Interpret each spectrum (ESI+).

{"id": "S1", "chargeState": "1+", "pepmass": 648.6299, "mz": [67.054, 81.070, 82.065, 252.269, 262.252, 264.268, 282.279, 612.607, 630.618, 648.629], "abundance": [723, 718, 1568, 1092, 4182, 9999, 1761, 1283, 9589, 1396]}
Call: ceramide; Cer 42:2;O2; C42H81NO3; [M+H]+. Only the total of carbons and double bonds is known. Retention time: 9.5 min. Energy setting: 32.
Peaks:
  67.054: C5H7+
  81.070: C6H9+
  82.065: C5H8N+
  252.269: C17H34N+
  262.252: C18H32N+
  264.268: C18H34N+
  282.279: C18H36NO+
  612.607: C42H78NO+
  630.618: C42H80NO2+
  648.629: C42H82NO3+ (precursor)

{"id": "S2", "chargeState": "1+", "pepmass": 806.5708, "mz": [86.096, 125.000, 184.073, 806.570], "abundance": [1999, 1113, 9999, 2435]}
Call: phosphatidylcholine; PC 38:6; C46H80NO8P; [M+H]+. Retention time: 9.6 min. Energy setting: 32.
Peaks:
  86.096: C5H12N+
  125.000: C2H6O4P+
  184.073: C5H15NO4P+
  806.570: C46H81NO8P+ (precursor)

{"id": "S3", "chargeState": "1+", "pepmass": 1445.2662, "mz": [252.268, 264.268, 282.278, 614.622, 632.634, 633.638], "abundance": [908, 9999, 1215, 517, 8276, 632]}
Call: Not annotated. Retention time: 9.6 min. Energy setting: 32.

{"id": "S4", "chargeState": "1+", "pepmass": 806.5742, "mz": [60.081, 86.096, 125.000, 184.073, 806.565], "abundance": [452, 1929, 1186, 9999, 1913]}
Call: PC 38:6, C46H80NO8P, [M+H]+; phosphatidylcholine by its class-specific fragments. Only the total of carbons and double bonds is known. Retention time: 9.5 min. Energy setting: 32.
Peaks:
  60.081: C3H10N+
  86.096: C5H12N+
  125.000: C2H6O4P+
  184.073: C5H15NO4P+
  806.565: C46H81NO8P+ (precursor)

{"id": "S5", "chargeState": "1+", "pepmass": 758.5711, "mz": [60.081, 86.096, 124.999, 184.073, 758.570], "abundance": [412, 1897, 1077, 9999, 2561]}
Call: Level 3: PC 34:2 | C42H80NO8P | [M+H]+. Retention time: 9.6 min. Energy setting: 32.
Peaks:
  60.081: C3H10N+
  86.096: C5H12N+
  124.999: C2H6O4P+
  184.073: C5H15NO4P+
  758.570: C42H81NO8P+ (precursor)

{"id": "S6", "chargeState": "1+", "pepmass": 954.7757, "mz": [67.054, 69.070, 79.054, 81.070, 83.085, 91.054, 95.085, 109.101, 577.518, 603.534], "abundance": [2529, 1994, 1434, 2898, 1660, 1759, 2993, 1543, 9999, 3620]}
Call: The ion is C57H105NNaO8+. This ion alone may not settle the call. Confidence 0.93. Retention time: 9.5 min. Energy setting: 32.
Peaks:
  67.054: C5H7+
  69.070: C5H9+
  79.054: C6H7+
  81.070: C6H9+
  83.085: C6H11+
  91.054: C7H7+
  95.085: C7H11+
  109.101: C8H13+

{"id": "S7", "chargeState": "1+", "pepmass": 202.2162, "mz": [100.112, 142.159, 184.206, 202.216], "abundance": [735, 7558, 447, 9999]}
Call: The ion is C12H28NO+. Confidence 1.00. Retention time: 9.5 min. Energy setting: 32.
Peaks:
  100.112: C6H14N+
  142.159: C9H20N+
  184.206: C12H26N+
  202.216: C12H28NO+ (precursor)

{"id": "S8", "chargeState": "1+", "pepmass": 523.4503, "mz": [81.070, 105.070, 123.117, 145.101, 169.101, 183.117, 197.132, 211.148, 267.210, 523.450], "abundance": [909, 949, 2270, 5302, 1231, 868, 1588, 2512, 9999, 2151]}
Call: The ion is C36H59O2+. Confidence 0.96. Retention time: 9.5 min. Energy setting: 32.
Structure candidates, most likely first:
  CCCCCCCCCCCCCCCC(=O)OCC=C(C)C=CC=C(C)C#CC1=C(C)CCCC1(C)C as [M+H]+ (in silico) (7%)
  CCCCCCCCCCCCCCCC(=O)OCC=C(C)C(O)C#CC(C)=CCC1=C(C)CCCC1(C)C as [M+H-H2O]+ (3%)
  none of these (90%)
Peaks:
  81.070: C6H9+
  105.070: C8H9+
  145.101: C11H13+
  169.101: C13H13+
  183.117: C14H15+
  197.132: C15H17+
  211.148: C16H19+
  267.210: C20H27+
  523.450: C36H59O2+ (precursor)

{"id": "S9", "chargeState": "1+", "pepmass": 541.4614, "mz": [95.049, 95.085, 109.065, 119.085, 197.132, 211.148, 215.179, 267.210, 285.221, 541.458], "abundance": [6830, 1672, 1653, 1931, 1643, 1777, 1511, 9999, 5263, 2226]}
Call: The ion is C36H61O3+. Confidence 0.91. Retention time: 9.5 min. Energy setting: 32.
Structure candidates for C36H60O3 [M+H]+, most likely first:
  CCCCCCCCCCCCCCCC(=O)OCC=C(C)C=CC=C(C)C=CC12OC1(C)CCCC2(C)C (16%)
  none of these (84%)
Peaks:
  95.049: C6H7O+
  95.085: C7H11+
  109.065: C7H9O+
  119.085: C9H11+
  197.132: C15H17+
  211.148: C16H19+
  215.179: C16H23+
  267.210: C20H27+
  285.221: C20H29O+
  541.458: C36H61O3+ (precursor)

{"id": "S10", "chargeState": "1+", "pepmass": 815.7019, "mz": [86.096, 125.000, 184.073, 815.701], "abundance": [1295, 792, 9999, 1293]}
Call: sphingomyelin; SM 42:1;O2; C47H95N2O6P; [M+H]+. Sum composition; the individual chains are not resolved. Retention time: 9.5 min. Energy setting: 32.
Peaks:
  86.096: C5H12N+
  125.000: C2H6O4P+
  184.073: C5H15NO4P+
  815.701: C47H96N2O6P+ (precursor)

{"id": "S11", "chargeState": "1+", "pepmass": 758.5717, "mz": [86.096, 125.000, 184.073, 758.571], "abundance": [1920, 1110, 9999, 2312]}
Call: Lipid: PC 34:2 (C42H80NO8P, [M+H]+). Only the total of carbons and double bonds is known. Retention time: 9.4 min. Energy setting: 32.
Peaks:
  86.096: C5H12N+
  125.000: C2H6O4P+
  184.073: C5H15NO4P+
  758.571: C42H81NO8P+ (precursor)

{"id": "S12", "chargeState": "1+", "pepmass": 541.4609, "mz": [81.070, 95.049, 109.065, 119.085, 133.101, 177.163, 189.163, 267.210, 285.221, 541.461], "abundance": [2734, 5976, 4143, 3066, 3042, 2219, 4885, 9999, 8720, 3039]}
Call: The ion is C36H61O3+. Confidence 0.91. Retention time: 9.6 min. Energy setting: 32.
Structure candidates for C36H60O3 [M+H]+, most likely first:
  CCCCCCCCCCCCCCCC(=O)OCC=C(C)C=CC=C(C)C=CC12OC1(C)CCCC2(C)C (16%)
  none of these (84%)
Peaks:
  81.070: C6H9+
  95.049: C6H7O+
  109.065: C7H9O+
  119.085: C9H11+
  133.101: C10H13+
  177.163: C13H21+
  189.163: C14H21+
  267.210: C20H27+
  285.221: C20H29O+
  541.461: C36H61O3+ (precursor)

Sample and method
Organism: Mus musculus
Instrument: Thermo Q Exactive HF hybrid Orbitrap
Medium: standard chow diet
Material: liver
Project: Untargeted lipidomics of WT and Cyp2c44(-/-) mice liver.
